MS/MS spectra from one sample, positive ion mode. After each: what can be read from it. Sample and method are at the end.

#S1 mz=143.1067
74.972|17 83.082|18 85.072|33 97.101|125 [C7H13+ (CH2O2 lost)] 107.048|20 107.086|58 [C8H11+ (2 H2O lost)] 125.095|360 [C8H13O+ (H2O lost)] 126.091|24 126.106|16 143.107|999 [precursor]
-> Likely formula C8H14O2 ([M+H]+, ion C8H15O2+). Confidence 0.96. RT = 72 s.
Structure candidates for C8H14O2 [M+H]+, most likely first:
  0.21 CCCC1CCCC(=O)O1
  0.12 gamma-Octanolactone, CCCCC1CCC(=O)O1
  0.67 something else

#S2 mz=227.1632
109.102|170 [C8H13+ (C5H10O3 lost)] 123.081|104 [C8H11O+ (C5H12O2 lost)] 127.112|387 [C8H15O+ (C5H8O2 lost)] 128.114|99 151.112|147 [C10H15O+ (C3H8O2 lost)] 169.123|86 [C10H17O2+ (C3H6O lost)] 191.143|209 [C13H19O+ (2 H2O lost)] 209.153|999 [C13H21O2+ (H2O lost)] 210.158|138 227.163|996 [precursor]
-> Composition C13H23O3+; not identified further. Confidence 1.00. RT = 178 s

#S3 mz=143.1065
85.050|21 85.065|18 [C5H9O+ (C3H6O lost)] 97.099|43 [C7H13+ (CH2O2 lost)] 107.086|127 [C8H11+ (2 H2O lost)] 125.096|438 [C8H13O+ (H2O lost)] 126.055|19 126.076|28 126.099|77 143.107|999 [precursor]
-> Likely formula C8H14O2 ([M+H]+, ion C8H15O2+). Confidence 0.94. RT = 97 s.
Structure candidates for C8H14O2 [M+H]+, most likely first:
  0.20 CCCC1CCCC(=O)O1
  0.12 gamma-Octanolactone, CCCCC1CCC(=O)O1
  0.68 something else

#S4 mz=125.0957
84.960|20 97.102|54 [C7H13+ (CO lost)] 99.079|61 [C6H11O+ (C2H2 lost)] 107.006|42 107.042|34 107.086|247 [C8H11+ (H2O lost)] 111.013|64 120.986|59 125.096|999 [precursor]
-> Composition C8H13O+; not identified further. Confidence 0.92. RT = 148 s.
Structure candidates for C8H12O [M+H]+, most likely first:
  0.16 2,3-dimethylcyclohex-3-en-1-one, CC1=CCCC(=O)C1C
  0.12 2,3-Dimethyl-2-cyclohexen-1-one, CC1=C(C)C(=O)CCC1
  0.06 3,4-dimethylcyclohex-3-en-1-one, CC1=C(C)CC(=O)CC1
  0.66 something else

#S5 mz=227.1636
109.099|304 123.080|204 [C8H11O+ (C5H12O2 lost)] 127.111|562 [C8H15O+ (C5H8O2 lost)] 133.098|171 151.108|174 169.117|183 191.140|411 209.152|843 [C13H21O2+ (H2O lost)] 210.151|190 227.163|999 [precursor]
-> Likely formula C13H22O3 ([M+H]+, ion C13H23O3+). Confidence 0.91. RT = 176 s

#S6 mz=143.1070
97.103|211 [C7H13+ (CH2O2 lost)] 107.085|315 [C8H11+ (2 H2O lost)] 125.056|98 125.097|327 [C8H13O+ (H2O lost)] 126.088|116 143.107|999 [precursor]
-> Likely formula C8H14O2 ([M+H]+, ion C8H15O2+). Confidence 0.93. RT = 71 s.
Structure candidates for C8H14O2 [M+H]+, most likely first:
  0.25 CCCC1CCCC(=O)O1
  0.11 5,5-dimethyloxepan-2-one, CC1(C)CCOC(=O)CC1
  0.09 gamma-Octanolactone, CCCCC1CCC(=O)O1
  0.55 something else

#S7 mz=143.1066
97.058|40 97.102|111 [C7H13+ (CH2O2 lost)] 98.099|62 98.986|40 107.087|103 [C8H11+ (2 H2O lost)] 125.054|30 125.097|505 [C8H13O+ (H2O lost)] 126.096|51 143.107|999 [precursor]
-> Likely formula C8H14O2 ([M+H]+, ion C8H15O2+). Confidence 0.96. RT = 107 s.
Structure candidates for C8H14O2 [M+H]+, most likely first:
  0.21 CCCC1CCCC(=O)O1
  0.12 gamma-Octanolactone, CCCCC1CCC(=O)O1
  0.67 something else

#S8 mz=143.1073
83.084|82 [C6H11+ (C2H4O2 lost)] 97.100|131 [C7H13+ (CH2O2 lost)] 107.083|101 125.096|757 [C8H13O+ (H2O lost)] 126.095|50 143.106|999 [precursor]
-> Likely formula C8H14O2 ([M+H]+, ion C8H15O2+). Confidence 0.97. RT = 201 s.
Structure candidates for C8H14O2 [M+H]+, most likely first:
  0.21 CCCC1CCCC(=O)O1
  0.12 gamma-Octanolactone, CCCCC1CCC(=O)O1
  0.67 something else

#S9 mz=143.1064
83.069|64 97.102|437 [C7H13+ (CH2O2 lost)] 98.105|61 100.993|60 101.090|53 103.077|64 [C5H11O2+ (C3H4 lost)] 107.084|199 [C8H11+ (2 H2O lost)] 125.056|77 125.095|828 [C8H13O+ (H2O lost)] 143.108|999 [precursor]
-> Likely formula C8H14O2 ([M+H]+, ion C8H15O2+). Likely class: Lactones. Confidence 0.96. RT = 200 s.
Structure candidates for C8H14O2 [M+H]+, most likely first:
  0.21 CCCC1CCCC(=O)O1
  0.12 gamma-Octanolactone, CCCCC1CCC(=O)O1
  0.67 something else

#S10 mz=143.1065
84.967|27 85.063|24 97.103|52 107.084|175 [C8H11+ (2 H2O lost)] 108.085|36 125.096|473 [C8H13O+ (H2O lost)] 126.083|19 127.076|27 [C7H11O2+ (CH4 lost)] 143.106|999 [precursor]
-> Likely formula C8H14O2 ([M+H]+, ion C8H15O2+). Confidence 0.97. RT = 108 s.
Structure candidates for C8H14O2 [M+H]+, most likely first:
  0.06 gamma-Octanolactone, CCCCC1CCC(=O)O1
  0.04 3,6-Octanedione, CCC(=O)CCC(=O)CC
  0.04 6-methylheptane-2,5-dione, CC(=O)CCC(=O)C(C)C
  0.03 3-methylheptane-2,6-dione, CC(=O)CCC(C)C(C)=O
  0.03 2,5-Octanedione, CCCC(=O)CCC(C)=O
  0.80 something else

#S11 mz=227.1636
99.083|84 109.101|418 [C8H13+ (C5H10O3 lost)] 127.112|816 [C8H15O+ (C5H8O2 lost)] 149.132|191 [C11H17+ (C2H6O3 lost)] 151.113|208 [C10H15O+ (C3H8O2 lost)] 167.143|138 [C11H19O+ (C2H4O2 lost)] 169.122|111 [C10H17O2+ (C3H6O lost)] 191.145|208 [C13H19O+ (2 H2O lost)] 209.152|770 [C13H21O2+ (H2O lost)] 227.163|999 [precursor]
-> Composition C13H23O3+; not identified further. Confidence 1.00. RT = 177 s

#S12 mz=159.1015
95.084|92 [C7H11+ (CH2O2 + H2O lost)] 97.067|128 98.063|43 99.082|111 [C6H11O+ (C2H4O2 lost)] 113.097|113 [C7H13O+ (CH2O2 lost)] 123.078|45 141.047|45 141.091|999 [C8H13O2+ (H2O lost)] 142.095|75 159.098|227
-> Likely formula C8H14O3 ([M+H]+, ion C8H15O3+). Confidence 0.98. RT = 98 s.
Structure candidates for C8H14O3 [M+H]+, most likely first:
  0.10 7-keto-n-caprylic acid, CC(=O)CCCCCC(=O)O
  0.90 something else

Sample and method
Source given for the study: environmental samples
Mass spectrometer: maXis
Method: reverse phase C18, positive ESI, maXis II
Material: soil swab near human cadaver
Treatment: cadaver decomposition
Setting: temperate forest facility
Dataset: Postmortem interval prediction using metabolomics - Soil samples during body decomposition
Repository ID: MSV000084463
